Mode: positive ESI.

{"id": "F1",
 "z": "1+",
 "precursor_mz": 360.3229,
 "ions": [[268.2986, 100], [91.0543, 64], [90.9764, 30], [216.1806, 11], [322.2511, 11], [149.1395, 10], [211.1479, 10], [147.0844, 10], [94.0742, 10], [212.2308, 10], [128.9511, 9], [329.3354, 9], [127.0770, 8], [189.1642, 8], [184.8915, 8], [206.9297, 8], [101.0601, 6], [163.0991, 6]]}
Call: Likely formula C22H43NO ([M+Na]+, ion C22H43NNaO+). This ion alone may not settle the call. Confidence 0.91. Retention 384 s.
Annotated peaks: 268.2986 C18H38N+ loss of C4H5NaO; 189.1642 C14H21+; 91.0543 C7H7+

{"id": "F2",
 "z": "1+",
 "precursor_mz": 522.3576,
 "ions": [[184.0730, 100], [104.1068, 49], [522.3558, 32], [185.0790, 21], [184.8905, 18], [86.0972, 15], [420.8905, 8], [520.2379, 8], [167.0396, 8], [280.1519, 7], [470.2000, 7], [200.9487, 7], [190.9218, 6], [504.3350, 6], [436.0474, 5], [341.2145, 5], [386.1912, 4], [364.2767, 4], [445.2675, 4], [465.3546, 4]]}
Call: LPC 18:1, C26H52NO7P, [M+H]+; lysophosphatidylcholine by its class-specific fragments. Retention 381 s.
Annotated peaks: 522.3558 C26H53NO7P+ precursor; 184.0730 C5H15NO4P+; 104.1068 C5H14NO+; 86.0972 C5H12N+

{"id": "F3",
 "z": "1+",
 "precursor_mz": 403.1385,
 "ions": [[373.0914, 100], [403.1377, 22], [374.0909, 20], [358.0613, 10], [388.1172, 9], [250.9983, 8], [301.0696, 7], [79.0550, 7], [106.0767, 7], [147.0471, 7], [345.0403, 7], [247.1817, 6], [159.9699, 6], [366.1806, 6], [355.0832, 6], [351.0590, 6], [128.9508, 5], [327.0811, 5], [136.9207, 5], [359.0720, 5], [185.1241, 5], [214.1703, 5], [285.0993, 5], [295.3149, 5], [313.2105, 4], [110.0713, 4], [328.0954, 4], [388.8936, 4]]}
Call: Likely formula C21H22O8 ([M+H]+, ion C21H23O8+). Class: Flavonoids. Confidence 0.95. Retention 297 s.
Annotated peaks: 403.1377 C21H23O8+ precursor; 373.0914 C19H17O8+ loss of C2H6; 355.0832 C19H15O7+ loss of C2H8O; 301.0696 C16H13O6+; 79.0550 C6H7+
Possible structures for C21H22O8 [M+H]+ (probability): 0.07 Hexamethylquercetagetin, COc1ccc(-c2oc3cc(OC)c(OC)c(OC)c3c(=O)c2OC)cc1OC; 0.06 Nobiletin, COc1ccc(-c2cc(=O)c3c(OC)c(OC)c(OC)c(OC)c3o2)cc1OC; 0.05 COc1ccc(OC)c(-c2cc(=O)c3c(OC)c(OC)c(OC)c(OC)c3o2)c1; 0.82 other

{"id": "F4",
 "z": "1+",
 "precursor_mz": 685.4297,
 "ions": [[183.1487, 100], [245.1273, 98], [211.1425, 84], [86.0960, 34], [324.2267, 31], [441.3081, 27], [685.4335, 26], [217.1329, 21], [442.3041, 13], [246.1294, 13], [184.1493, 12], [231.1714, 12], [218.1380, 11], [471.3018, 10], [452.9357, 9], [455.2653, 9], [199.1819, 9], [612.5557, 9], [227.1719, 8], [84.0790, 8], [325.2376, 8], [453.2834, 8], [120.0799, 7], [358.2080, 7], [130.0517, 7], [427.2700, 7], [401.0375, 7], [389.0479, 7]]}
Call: Likely formula C36H56N6O7 ([M+H]+, ion C36H57N6O7+). Class: Polypeptides. Confidence 0.93. Retention 199 s.
Annotated peaks: 685.4335 C36H57N6O7+ precursor; 455.2653 C25H35N4O4+; 441.3081 C22H41N4O5+; 358.2080 C15H28N5O5+; 231.1714 C11H23N2O3+; 218.1380 C10H20NO4+; 217.1329 C13H17N2O+; 211.1425 C9H17N5O+•; 183.1487 C10H19N2O+; 120.0799 C8H10N+; 86.0960 C5H12N+
Possible structures for C36H56N6O7 [M+H]+ (probability): 0.30 CCC(C)C(NC(=O)C(NC(=O)C1CCCN1C(=O)C(Cc1ccccc1)NC(=O)C1CCCN1)C(C)CC)C(=O)NC(C(=O)O)C(C)C; 0.70 other

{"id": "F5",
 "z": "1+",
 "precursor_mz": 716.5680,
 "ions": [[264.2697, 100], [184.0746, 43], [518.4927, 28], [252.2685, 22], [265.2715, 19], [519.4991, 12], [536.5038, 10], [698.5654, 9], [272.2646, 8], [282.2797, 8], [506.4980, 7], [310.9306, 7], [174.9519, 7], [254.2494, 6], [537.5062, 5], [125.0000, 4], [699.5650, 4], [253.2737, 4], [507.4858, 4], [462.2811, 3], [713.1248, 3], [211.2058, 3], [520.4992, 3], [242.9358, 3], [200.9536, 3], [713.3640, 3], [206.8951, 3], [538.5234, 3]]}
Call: C40H77NO9, [M+H]+: HexCer 34:1;O3 or an isomer (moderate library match). Only the total of carbons and double bonds is known. Belongs to hexosylceramide. Retention 416 s.
Annotated peaks: 536.5038 C34H66NO3+; 518.4927 C34H64NO2+; 282.2797 C18H36NO+; 264.2697 C18H34N+; 254.2494 C16H32NO+; 252.2685 C17H34N+; 184.0746 C12H10NO+

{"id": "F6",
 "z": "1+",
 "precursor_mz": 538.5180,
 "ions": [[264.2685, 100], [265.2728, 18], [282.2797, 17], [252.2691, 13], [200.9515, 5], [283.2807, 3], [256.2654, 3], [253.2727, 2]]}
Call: Lipid: Cer 18:1;O2/16:0 (C34H67NO3, [M+H]+). Retention 411 s.
Annotated peaks: 282.2797 C18H36NO+; 264.2685 C18H34N+; 252.2691 C17H34N+

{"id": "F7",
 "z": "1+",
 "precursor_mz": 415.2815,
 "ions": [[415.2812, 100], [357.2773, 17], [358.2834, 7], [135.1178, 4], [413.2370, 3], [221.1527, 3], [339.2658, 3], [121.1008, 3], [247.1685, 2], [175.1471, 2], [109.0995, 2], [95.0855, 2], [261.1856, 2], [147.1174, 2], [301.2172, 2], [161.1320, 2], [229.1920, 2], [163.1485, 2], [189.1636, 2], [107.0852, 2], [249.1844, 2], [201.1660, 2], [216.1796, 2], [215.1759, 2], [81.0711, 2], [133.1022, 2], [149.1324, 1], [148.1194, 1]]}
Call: [M+Na]+ of C24H40O4. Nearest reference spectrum ChenoDeoxyCholic acid, CC(CCC(=O)O)C1CCC2C3C(O)CC4CC(O)CCC4(C)C3CCC12C; the fit is partial, so an isomer is as likely. Could also be Isodeoxycholic acid (CC(CCC(=O)O)C1CCC2C3C(O)CC4CCCCC4(C)C3CC(O)C12C). (Lipids and lipid-like molecules > Steroids and steroid derivatives). Retention 355 s.
Annotated peaks: 415.2812 C24H40NaO4+ precursor; 301.2172 C20H29O2+; 261.1856 C17H25O2+; 249.1844 C16H25O2+; 247.1685 C16H23O2+; 221.1527 C14H21O2+; 189.1636 C14H21+; 175.1471 C13H19+; 163.1485 C12H19+; 161.1320 C12H17+; 149.1324 C11H17+; 147.1174 C11H15+; 135.1178 C10H15+; 133.1022 C10H13+; 121.1008 C9H13+; 107.0852 C8H11+; 95.0855 C7H11+

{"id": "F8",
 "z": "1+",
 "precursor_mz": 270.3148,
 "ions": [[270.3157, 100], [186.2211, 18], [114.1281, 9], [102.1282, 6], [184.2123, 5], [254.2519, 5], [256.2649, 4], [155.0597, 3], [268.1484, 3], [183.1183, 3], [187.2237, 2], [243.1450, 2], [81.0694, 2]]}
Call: Composition C18H40N+; not identified further. Class: Organonitrogen compounds. Confidence 0.96. Retention 411 s.
Annotated peaks: 270.3157 C18H40N+ precursor; 186.2211 C12H28N+ loss of C6H12; 114.1281 C7H16N+; 102.1282 C6H16N+

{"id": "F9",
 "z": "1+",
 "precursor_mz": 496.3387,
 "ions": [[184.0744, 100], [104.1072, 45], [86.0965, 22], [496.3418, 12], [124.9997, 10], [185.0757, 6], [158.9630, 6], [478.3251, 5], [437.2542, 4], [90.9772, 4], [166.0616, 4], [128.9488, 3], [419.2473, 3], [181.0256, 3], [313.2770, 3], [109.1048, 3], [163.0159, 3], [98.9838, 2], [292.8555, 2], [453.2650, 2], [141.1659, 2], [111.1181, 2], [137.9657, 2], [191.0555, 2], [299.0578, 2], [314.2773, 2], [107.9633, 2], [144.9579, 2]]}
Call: LPC 16:0, C24H50NO7P, [M+H]+; lysophosphatidylcholine by its class-specific fragments. Retention 372 s.
Annotated peaks: 496.3418 C24H51NO7P+ precursor; 184.0744 C5H15NO4P+; 124.9997 C2H6O4P+; 104.1072 C5H14NO+; 86.0965 C5H12N+

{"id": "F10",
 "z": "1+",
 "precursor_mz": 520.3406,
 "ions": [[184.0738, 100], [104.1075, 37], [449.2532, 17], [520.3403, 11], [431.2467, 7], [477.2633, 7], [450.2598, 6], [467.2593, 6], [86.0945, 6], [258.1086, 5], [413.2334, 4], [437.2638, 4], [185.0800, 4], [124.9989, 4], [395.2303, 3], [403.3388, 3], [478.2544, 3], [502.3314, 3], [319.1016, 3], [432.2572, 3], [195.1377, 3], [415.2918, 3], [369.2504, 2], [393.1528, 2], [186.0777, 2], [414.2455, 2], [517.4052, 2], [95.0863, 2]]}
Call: Lipid: LPC 18:2 (C26H50NO7P, [M+H]+). Retention 362 s.
Annotated peaks: 520.3403 C26H51NO7P+ precursor; 450.2598 C21H41NO7P+ loss of C5H10; 437.2638 C21H42O7P+ loss of C5H9N; 184.0738 C5H15NO4P+; 104.1075 C5H14NO+

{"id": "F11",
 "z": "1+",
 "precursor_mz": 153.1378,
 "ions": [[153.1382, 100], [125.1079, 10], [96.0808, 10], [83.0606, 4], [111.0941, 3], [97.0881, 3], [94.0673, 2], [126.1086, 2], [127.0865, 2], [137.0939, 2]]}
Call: Composition C9H17N2+; not identified further. Class: Azepanes. Confidence 1.00. Retention 412 s.
Annotated peaks: 153.1382 C9H17N2+ precursor; 125.1079 C7H13N2+ loss of C2H4; 96.0808 C6H10N+ loss of C3H7N; 83.0606 C4H7N2+ loss of C5H10

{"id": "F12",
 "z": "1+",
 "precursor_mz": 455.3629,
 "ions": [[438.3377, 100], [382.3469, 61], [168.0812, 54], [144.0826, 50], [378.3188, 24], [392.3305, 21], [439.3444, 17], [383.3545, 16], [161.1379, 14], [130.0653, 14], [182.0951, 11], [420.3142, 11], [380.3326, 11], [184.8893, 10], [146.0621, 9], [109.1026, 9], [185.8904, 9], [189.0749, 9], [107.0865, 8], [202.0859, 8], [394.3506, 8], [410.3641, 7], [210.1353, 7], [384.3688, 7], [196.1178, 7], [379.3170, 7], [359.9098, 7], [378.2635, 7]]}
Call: Likely formula C29H46N2O2 ([M+H]+, ion C29H47N2O2+). Confidence 0.91. Retention 398 s.
Annotated peaks: 439.3444 C29H45NO2+•; 438.3377 C29H44NO2+ loss of NH3; 392.3305 C28H42N+ loss of CH5NO2; 383.3545 C27H45N+•; 382.3469 C27H44N+ loss of C2H3NO2; 380.3326 C27H42N+ loss of C2H5NO2; 202.0859 C12H12NO2+; 168.0812 C12H10N+; 130.0653 C9H8N+; 107.0865 C8H11+
Possible structures for C29H46N2O2 [M+H]+ (probability): 0.20 CCCCCCCCCCCCCCCCCC1NC(C(=O)O)Cc2c1[nH]c1ccccc21 (in silico); 0.80 other

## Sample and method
Source: Cutibacterium acnes
MS platform: maXis
Study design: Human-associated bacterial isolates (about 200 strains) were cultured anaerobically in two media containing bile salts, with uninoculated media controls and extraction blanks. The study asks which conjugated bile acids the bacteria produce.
Sample metadata: time: 72 h anaerobic incubation; extract: methanol; strain: Propionibacterium acnes HL013PA2; material: bacterial culture; method: polar C18 reverse phase, positive ESI, maXis Q-ToF; medium: fecal culture medium with bile salts
Data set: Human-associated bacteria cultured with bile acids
